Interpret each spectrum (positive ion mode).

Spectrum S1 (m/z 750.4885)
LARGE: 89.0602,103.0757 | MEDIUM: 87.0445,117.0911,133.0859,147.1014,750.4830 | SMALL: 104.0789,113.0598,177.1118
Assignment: C34H72NO16+; most likely C34H68O16 as [M+NH4]+. No structure assigned. (p = 0.97). Observed at 4.1 min.
Structure candidates for C34H68O16 [M+NH4]+, most likely first: 0.44 C=CCOCCOCCOCCOCCOCCOCCOCCOCCOCCOCCOCCOCCOCCOCCOCCOC; 0.03 C=C(C)OCCOCCOCCOCCOCCOCCOCCOCCOCCOCCOCCOCCOCCOCCOCCOC (in silico); 0.03 C=COCCCOCCOCCOCCOCCOCCOCCOCCOCCOCCOCCOCCOCCOCCOCCOC; 0.03 COCCOCCOCCOCCOCCOCCOCCOCCOCCOCCOCCOCCOCCOCCOC1CCCCO1 (in silico); 0.47 other
Peak assignments: 750.4830 C34H72NO16+ precursor; 147.1014 C7H15O3+; 117.0911 C6H13O2+; 103.0757 C5H11O2+; 89.0602 C4H9O2+; 87.0445 C4H7O2+

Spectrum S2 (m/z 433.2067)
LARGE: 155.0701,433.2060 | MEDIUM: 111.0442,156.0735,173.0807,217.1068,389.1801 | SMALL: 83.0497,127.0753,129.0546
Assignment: The ion is C20H33O10+. Possibly formed in the source. (p = 0.94). Observed at 4.2 min.
Peak assignments: 433.2060 C20H33O10+ precursor; 389.1801 C18H29O9+ (C2H4O lost); 217.1068 C10H17O5+; 173.0807 C8H13O4+; 127.0753 C7H11O2+; 111.0442 C6H7O2+; 83.0497 C5H7O+

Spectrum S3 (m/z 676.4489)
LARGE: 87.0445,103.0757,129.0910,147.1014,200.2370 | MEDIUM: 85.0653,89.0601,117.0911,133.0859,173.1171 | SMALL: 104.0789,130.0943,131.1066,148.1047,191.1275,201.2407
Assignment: The ion is C31H66NO14+. (p = 0.95). Observed at 4.1 min.
Peak assignments: 200.2370 C13H30N+; 173.1171 C9H17O3+; 147.1014 C7H15O3+; 131.1066 C7H15O2+; 129.0910 C7H13O2+; 117.0911 C6H13O2+; 103.0757 C5H11O2+; 89.0601 C4H9O2+; 87.0445 C4H7O2+; 85.0653 C5H9O+

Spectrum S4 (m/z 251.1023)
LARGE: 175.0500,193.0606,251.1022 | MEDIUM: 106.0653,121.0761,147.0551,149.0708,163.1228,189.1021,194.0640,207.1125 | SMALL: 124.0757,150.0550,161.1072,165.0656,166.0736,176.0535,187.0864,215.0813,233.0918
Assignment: C12H15N2O4+; most likely C12H14N2O4 as [M+H]+. No structure assigned. (p = 1.00). Observed at 3.6 min.
Peak assignments: 251.1022 C12H15N2O4+ precursor; 233.0918 C12H13N2O3+ (H2O lost); 207.1125 C11H15N2O2+ (CO2 lost); 193.0606 C9H9N2O3+ (C3H6O lost); 189.1021 C11H13N2O+ (CH2O3 lost); 187.0864 C11H11N2O+ (CH2O2 + H2O lost); 175.0500 C9H7N2O2+ (C3H8O2 lost); 163.1228 C10H15N2+ (C2O4 lost); 161.1072 C10H13N2+ (C2H2O4 lost); 149.0708 C8H9N2O+ (C4H6O3 lost); 147.0551 C8H7N2O+ (C4H8O3 lost); 124.0757 C7H10NO+ (C5H5NO3 lost); 121.0761 C7H9N2+ (C5H6O4 lost); 106.0653 C7H8N+ (C5H7NO4 lost)

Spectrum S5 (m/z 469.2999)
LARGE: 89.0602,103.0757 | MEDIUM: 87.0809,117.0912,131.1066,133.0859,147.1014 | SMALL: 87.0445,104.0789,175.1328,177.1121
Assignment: The ion is C22H45O10+. (p = 0.99). Observed at 3.6 min.
Peak assignments: 177.1121 C8H17O4+; 147.1014 C7H15O3+; 131.1066 C7H15O2+; 117.0912 C6H13O2+; 103.0757 C5H11O2+; 89.0602 C4H9O2+; 87.0809 C5H11O+; 87.0445 C4H7O2+

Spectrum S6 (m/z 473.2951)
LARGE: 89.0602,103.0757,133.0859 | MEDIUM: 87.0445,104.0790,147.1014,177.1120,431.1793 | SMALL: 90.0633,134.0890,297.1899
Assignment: Level 3: related to the [M+H]+ ion of undecaethylene glycol, OCCOCCOCCOCCOCCOCCOCCOCCOCCOCCOCCO, with -CH2O (-30.0106 Da). (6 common, 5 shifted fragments) Formula C21H44O11, [M+H]+. The scaffold is a hypothesis. Observed at 4.0 min.
Peak assignments: 297.1899 C13H29O7+ (C8H16O4 lost); 177.1120 C8H17O4+; 147.1014 C7H15O3+; 103.0757 C5H11O2+; 89.0602 C4H9O2+; 87.0445 C4H7O2+

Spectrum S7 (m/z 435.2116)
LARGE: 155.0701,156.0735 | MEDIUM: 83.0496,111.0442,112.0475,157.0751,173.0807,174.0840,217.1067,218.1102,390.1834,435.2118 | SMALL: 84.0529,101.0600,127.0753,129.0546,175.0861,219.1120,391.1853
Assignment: No confident match or formula. Observed at 4.1 min.

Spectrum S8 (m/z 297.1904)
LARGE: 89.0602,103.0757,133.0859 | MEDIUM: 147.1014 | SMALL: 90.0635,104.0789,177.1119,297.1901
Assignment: C13H29O7+; most likely C13H28O7 as [M+H]+. No structure assigned. (p = 0.99). Observed at 3.6 min.
Structure candidates for C13H28O7 [M+H]+, most likely first: 0.56 hexaethylene glycol monomethyl ether, COCCOCCOCCOCCOCCOCCO; 0.44 other
Peak assignments: 297.1901 C13H29O7+ precursor; 177.1119 C8H17O4+ (C5H12O3 lost); 147.1014 C7H15O3+ (C6H14O4 lost); 103.0757 C5H11O2+ (C8H18O5 lost); 89.0602 C4H9O2+

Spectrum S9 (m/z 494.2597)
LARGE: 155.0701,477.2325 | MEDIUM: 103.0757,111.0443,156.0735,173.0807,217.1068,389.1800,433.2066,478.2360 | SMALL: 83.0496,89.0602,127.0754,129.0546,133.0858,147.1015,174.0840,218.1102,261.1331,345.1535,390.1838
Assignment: C22H40NO11+; most likely C22H36O11 as [M+NH4]+. No structure assigned. (p = 0.99). Observed at 4.2 min.
Peak assignments: 477.2325 C22H37O11+ (NH3 lost); 433.2066 C20H33O10+ (C2H7NO lost); 389.1800 C18H29O9+ (C4H11NO2 lost); 345.1535 C16H25O8+ (C6H15NO3 lost); 261.1331 C12H21O6+; 217.1068 C10H17O5+; 173.0807 C8H13O4+; 147.1015 C7H15O3+; 111.0443 C6H7O2+; 103.0757 C5H11O2+; 89.0602 C4H9O2+; 83.0496 C5H7O+

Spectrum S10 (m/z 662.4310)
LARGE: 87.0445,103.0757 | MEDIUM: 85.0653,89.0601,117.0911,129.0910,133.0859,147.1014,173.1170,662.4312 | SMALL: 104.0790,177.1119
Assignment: C30H64NO14+; most likely C30H60O14 as [M+NH4]+. No structure assigned. (p = 0.97). Observed at 3.7 min.
Structure candidates for C30H60O14 [M+NH4]+, most likely first: 0.30 C=CCOCCOCCOCCOCCOCCOCCOCCOCCOCCOCCOCCOCCOCCOC; 0.11 COCCOCCOCCOCCOCCOCCOCCOCCOCCOCCOCCOCCOC1CCCCO1; 0.05 COCCOCCOCCOCCOCCOCCOCCOCCOCCOCCOCCOCCC(=O)OC(C)(C)C; 0.04 C=COCCCOCCOCCOCCOCCOCCOCCOCCOCCOCCOCCOCCOCCOC; 0.50 other
Peak assignments: 662.4312 C30H64NO14+ precursor; 177.1119 C8H17O4+; 173.1170 C9H17O3+; 147.1014 C7H15O3+; 129.0910 C7H13O2+; 117.0911 C6H13O2+; 103.0757 C5H11O2+; 89.0601 C4H9O2+; 87.0445 C4H7O2+; 85.0653 C5H9O+

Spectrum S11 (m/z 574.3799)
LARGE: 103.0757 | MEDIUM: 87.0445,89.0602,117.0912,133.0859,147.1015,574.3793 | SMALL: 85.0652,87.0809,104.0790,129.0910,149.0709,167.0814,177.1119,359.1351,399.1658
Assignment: C26H56NO12+; most likely C26H52O12 as [M+NH4]+. No structure assigned. (p = 0.97). Observed at 3.8 min.
Structure candidates for C26H52O12 [M+NH4]+, most likely first: 0.50 C=CCOCCOCCOCCOCCOCCOCCOCCOCCOCCOCCOCCOC; 0.06 COCCOCCOCCOCCOCCOCCOCCOCCOCCOCCOC1CCCCO1; 0.05 COCCOCCOCCOCCOCCOCCOCCOCCOCCOCCC(=O)OC(C)(C)C; 0.39 other
Peak assignments: 574.3793 C26H56NO12+ precursor; 147.1015 C7H15O3+; 129.0910 C7H13O2+; 117.0912 C6H13O2+; 103.0757 C5H11O2+; 89.0602 C4H9O2+; 87.0809 C5H11O+; 87.0445 C4H7O2+

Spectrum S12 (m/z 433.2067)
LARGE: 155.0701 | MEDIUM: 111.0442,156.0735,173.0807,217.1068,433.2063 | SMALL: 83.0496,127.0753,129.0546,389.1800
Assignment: The ion is C20H33O10+. Possibly formed in the source. (p = 0.94). Observed at 4.3 min.
Peak assignments: 433.2063 C20H33O10+ precursor; 389.1800 C18H29O9+ (C2H4O lost); 217.1068 C10H17O5+; 173.0807 C8H13O4+; 127.0753 C7H11O2+; 111.0442 C6H7O2+; 83.0496 C5H7O+

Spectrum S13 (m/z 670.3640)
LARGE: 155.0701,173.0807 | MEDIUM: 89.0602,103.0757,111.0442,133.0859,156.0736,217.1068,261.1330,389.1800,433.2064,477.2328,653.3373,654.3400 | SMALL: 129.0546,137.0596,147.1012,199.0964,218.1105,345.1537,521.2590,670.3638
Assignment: C30H56NO15+; most likely C30H52O15 as [M+NH4]+. No structure assigned. Class: Carboxylic acids and derivatives. (p = 0.93). Observed at 4.4 min.
Peak assignments: 670.3638 C30H56NO15+ precursor; 653.3373 C30H53O15+ (NH3 lost); 521.2590 C24H41O12+ (C6H15NO3 lost); 477.2328 C22H37O11+ (C8H19NO4 lost); 433.2064 C20H33O10+; 389.1800 C18H29O9+; 345.1537 C16H25O8+; 261.1330 C12H21O6+; 217.1068 C10H17O5+; 199.0964 C10H15O4+; 173.0807 C8H13O4+; 147.1012 C7H15O3+; 137.0596 C8H9O2+; 129.0546 C6H9O3+; 111.0442 C6H7O2+; 103.0757 C5H11O2+; 89.0602 C4H9O2+

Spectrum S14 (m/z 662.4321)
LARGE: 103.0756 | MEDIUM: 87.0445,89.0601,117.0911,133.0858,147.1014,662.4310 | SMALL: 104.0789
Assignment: C30H64NO14+; most likely C30H60O14 as [M+NH4]+. No structure assigned. (p = 0.98). Observed at 3.9 min.
Structure candidates for C30H60O14 [M+NH4]+, most likely first: 0.30 C=CCOCCOCCOCCOCCOCCOCCOCCOCCOCCOCCOCCOCCOCCOC; 0.11 COCCOCCOCCOCCOCCOCCOCCOCCOCCOCCOCCOCCOC1CCCCO1; 0.05 COCCOCCOCCOCCOCCOCCOCCOCCOCCOCCOCCOCCC(=O)OC(C)(C)C; 0.04 C=COCCCOCCOCCOCCOCCOCCOCCOCCOCCOCCOCCOCCOCCOC; 0.50 other
Peak assignments: 662.4310 C30H64NO14+ precursor; 147.1014 C7H15O3+; 117.0911 C6H13O2+; 103.0756 C5H11O2+; 89.0601 C4H9O2+; 87.0445 C4H7O2+

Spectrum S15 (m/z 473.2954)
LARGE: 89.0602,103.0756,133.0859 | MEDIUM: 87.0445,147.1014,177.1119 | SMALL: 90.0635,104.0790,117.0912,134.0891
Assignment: Level 3: related to the [M+H]+ ion of undecaethylene glycol, OCCOCCOCCOCCOCCOCCOCCOCCOCCOCCOCCO, with -CH2O (-30.0106 Da). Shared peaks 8, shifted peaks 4. That gives C21H44O11 ([M+H]+). The scaffold is a hypothesis. Observed at 3.9 min.
Peak assignments: 177.1119 C8H17O4+; 147.1014 C7H15O3+; 117.0912 C6H13O2+; 103.0756 C5H11O2+; 89.0602 C4H9O2+; 87.0445 C4H7O2+

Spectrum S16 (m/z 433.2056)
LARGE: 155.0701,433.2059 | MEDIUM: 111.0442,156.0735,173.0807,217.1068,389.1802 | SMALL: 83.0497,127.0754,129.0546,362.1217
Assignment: The ion is C20H33O10+. Possibly formed in the source. (p = 0.94). Observed at 3.6 min.
Peak assignments: 433.2059 C20H33O10+ precursor; 389.1802 C18H29O9+ (C2H4O lost); 217.1068 C10H17O5+; 173.0807 C8H13O4+; 129.0546 C6H9O3+; 127.0754 C7H11O2+; 111.0442 C6H7O2+; 83.0497 C5H7O+

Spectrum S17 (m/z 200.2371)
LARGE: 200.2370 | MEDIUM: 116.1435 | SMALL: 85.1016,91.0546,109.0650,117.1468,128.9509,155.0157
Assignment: The ion is C13H30N+. (p = 1.00). Observed at 3.7 min.
Peak assignments: 200.2370 C13H30N+ precursor; 116.1435 C7H18N+ (C6H12 lost); 85.1016 C6H13+ (C7H17N lost)

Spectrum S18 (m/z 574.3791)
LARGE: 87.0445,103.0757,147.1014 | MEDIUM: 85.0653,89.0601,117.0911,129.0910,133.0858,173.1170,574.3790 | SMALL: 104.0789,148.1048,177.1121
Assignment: C26H56NO12+; most likely C26H52O12 as [M+NH4]+. No structure assigned. (p = 0.95). Observed at 3.6 min.
Structure candidates for C26H52O12 [M+NH4]+, most likely first: 0.50 C=CCOCCOCCOCCOCCOCCOCCOCCOCCOCCOCCOCCOC; 0.06 COCCOCCOCCOCCOCCOCCOCCOCCOCCOCCOC1CCCCO1; 0.05 COCCOCCOCCOCCOCCOCCOCCOCCOCCOCCC(=O)OC(C)(C)C; 0.39 other
Peak assignments: 574.3790 C26H56NO12+ precursor; 177.1121 C8H17O4+; 173.1170 C9H17O3+; 147.1014 C7H15O3+; 129.0910 C7H13O2+; 117.0911 C6H13O2+; 103.0757 C5H11O2+; 89.0601 C4H9O2+; 87.0445 C4H7O2+; 85.0653 C5H9O+

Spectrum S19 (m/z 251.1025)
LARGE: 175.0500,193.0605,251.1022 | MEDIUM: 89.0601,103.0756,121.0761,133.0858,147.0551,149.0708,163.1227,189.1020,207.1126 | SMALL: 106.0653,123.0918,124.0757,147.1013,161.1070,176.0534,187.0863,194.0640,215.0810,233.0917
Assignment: C12H15N2O4+; most likely C12H14N2O4 as [M+H]+. No structure assigned. (p = 0.98). Observed at 3.8 min.
Peak assignments: 251.1022 C12H15N2O4+ precursor; 233.0917 C12H13N2O3+ (H2O lost); 215.0810 C12H11N2O2+ (2 H2O lost); 207.1126 C11H15N2O2+ (CO2 lost); 193.0605 C9H9N2O3+ (C3H6O lost); 189.1020 C11H13N2O+ (CH2O3 lost); 187.0863 C11H11N2O+ (CH2O2 + H2O lost); 175.0500 C9H7N2O2+ (C3H8O2 lost); 163.1227 C10H15N2+ (C2O4 lost); 161.1070 C10H13N2+ (C2H2O4 lost); 149.0708 C8H9N2O+ (C4H6O3 lost); 147.0551 C8H7N2O+ (C4H8O3 lost); 124.0757 C7H10NO+ (C5H5NO3 lost); 123.0918 C7H11N2+ (C5H4O4 lost); 121.0761 C7H9N2+ (C5H6O4 lost); 106.0653 C7H8N+ (C5H7NO4 lost); 103.0756 C5H11O2+ (C7H4N2O2 lost); 89.0601 C4H9O2+ (C8H6N2O2 lost)

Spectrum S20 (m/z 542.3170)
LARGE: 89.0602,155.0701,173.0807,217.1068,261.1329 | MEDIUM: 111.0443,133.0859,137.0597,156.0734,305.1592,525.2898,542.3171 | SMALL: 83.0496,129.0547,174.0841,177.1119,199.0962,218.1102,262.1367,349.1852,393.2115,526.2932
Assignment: C24H48NO12+; most likely C24H44O12 as [M+NH4]+. No structure assigned. (p = 0.93). Observed at 3.6 min.
Peak assignments: 542.3171 C24H48NO12+ precursor; 525.2898 C24H45O12+ (NH3 lost); 393.2115 C18H33O9+ (C6H15NO3 lost); 349.1852 C16H29O8+ (C8H19NO4 lost); 305.1592 C14H25O7+; 261.1329 C12H21O6+; 217.1068 C10H17O5+; 199.0962 C10H15O4+; 177.1119 C8H17O4+; 173.0807 C8H13O4+; 137.0597 C8H9O2+; 129.0547 C6H9O3+; 111.0443 C6H7O2+; 89.0602 C4H9O2+; 83.0496 C5H7O+

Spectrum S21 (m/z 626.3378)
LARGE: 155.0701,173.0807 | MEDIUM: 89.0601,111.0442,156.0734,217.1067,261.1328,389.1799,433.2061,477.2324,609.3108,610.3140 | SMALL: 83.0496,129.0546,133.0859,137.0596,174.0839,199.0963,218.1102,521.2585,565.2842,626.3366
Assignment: C28H52NO14+; most likely C28H48O14 as [M+NH4]+. No structure assigned. (p = 0.93). Observed at 4.2 min.
Peak assignments: 626.3366 C28H52NO14+ precursor; 609.3108 C28H49O14+ (NH3 lost); 521.2585 C24H41O12+ (C4H11NO2 lost); 477.2324 C22H37O11+ (C6H15NO3 lost); 433.2061 C20H33O10+ (C8H19NO4 lost); 389.1799 C18H29O9+; 261.1328 C12H21O6+; 217.1067 C10H17O5+; 199.0963 C10H15O4+; 173.0807 C8H13O4+; 137.0596 C8H9O2+; 111.0442 C6H7O2+; 89.0601 C4H9O2+; 83.0496 C5H7O+

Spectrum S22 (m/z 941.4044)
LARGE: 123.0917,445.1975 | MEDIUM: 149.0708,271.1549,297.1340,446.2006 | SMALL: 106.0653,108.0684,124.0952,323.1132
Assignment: Unassigned. Observed at 4.0 min.

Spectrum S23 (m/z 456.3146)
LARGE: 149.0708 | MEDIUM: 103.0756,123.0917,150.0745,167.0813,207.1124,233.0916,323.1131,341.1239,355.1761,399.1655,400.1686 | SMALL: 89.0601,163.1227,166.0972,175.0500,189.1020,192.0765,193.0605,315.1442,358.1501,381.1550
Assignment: Not annotated. Observed at 3.8 min.

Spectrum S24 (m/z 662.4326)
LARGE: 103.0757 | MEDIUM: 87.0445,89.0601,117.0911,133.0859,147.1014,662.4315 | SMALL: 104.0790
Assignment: C30H64NO14+; most likely C30H60O14 as [M+NH4]+. No structure assigned. Class: Organooxygen compounds. (p = 0.98). Observed at 4.0 min.
Structure candidates for C30H60O14 [M+NH4]+, most likely first: 0.30 C=CCOCCOCCOCCOCCOCCOCCOCCOCCOCCOCCOCCOCCOCCOC; 0.11 COCCOCCOCCOCCOCCOCCOCCOCCOCCOCCOCCOCCOC1CCCCO1; 0.05 COCCOCCOCCOCCOCCOCCOCCOCCOCCOCCOCCOCCC(=O)OC(C)(C)C; 0.04 C=COCCCOCCOCCOCCOCCOCCOCCOCCOCCOCCOCCOCCOCCOC; 0.50 other
Peak assignments: 662.4315 C30H64NO14+ precursor; 147.1014 C7H15O3+; 117.0911 C6H13O2+; 103.0757 C5H11O2+; 89.0601 C4H9O2+; 87.0445 C4H7O2+

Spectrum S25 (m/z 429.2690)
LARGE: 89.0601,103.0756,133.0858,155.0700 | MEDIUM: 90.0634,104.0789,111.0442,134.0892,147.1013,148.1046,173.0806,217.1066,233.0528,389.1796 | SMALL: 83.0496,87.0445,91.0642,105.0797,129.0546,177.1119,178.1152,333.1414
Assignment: C19H41O10+; most likely C19H40O10 as [M+H]+. No structure assigned. Class: Organooxygen compounds. (p = 0.92). Observed at 3.8 min.
Structure candidates for C19H40O10 [M+H]+, most likely first: 0.27 nonaethylene glycol monomethyl ether, COCCOCCOCCOCCOCCOCCOCCOCCOCCO; 0.73 other
Peak assignments: 217.1066 C10H17O5+; 177.1119 C8H17O4+; 173.0806 C8H13O4+; 147.1013 C7H15O3+; 129.0546 C6H9O3+; 111.0442 C6H7O2+; 103.0756 C5H11O2+; 89.0601 C4H9O2+; 87.0445 C4H7O2+; 83.0496 C5H7O+

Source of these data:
Species: Homo sapiens
Mass spectrometer: Q Exactive
Study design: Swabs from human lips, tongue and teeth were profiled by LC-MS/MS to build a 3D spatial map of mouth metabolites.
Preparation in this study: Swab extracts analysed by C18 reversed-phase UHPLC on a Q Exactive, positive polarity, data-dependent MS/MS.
Material: mouth swab
Method: C18 RP-UHPLC, Q Exactive, positive mode
Data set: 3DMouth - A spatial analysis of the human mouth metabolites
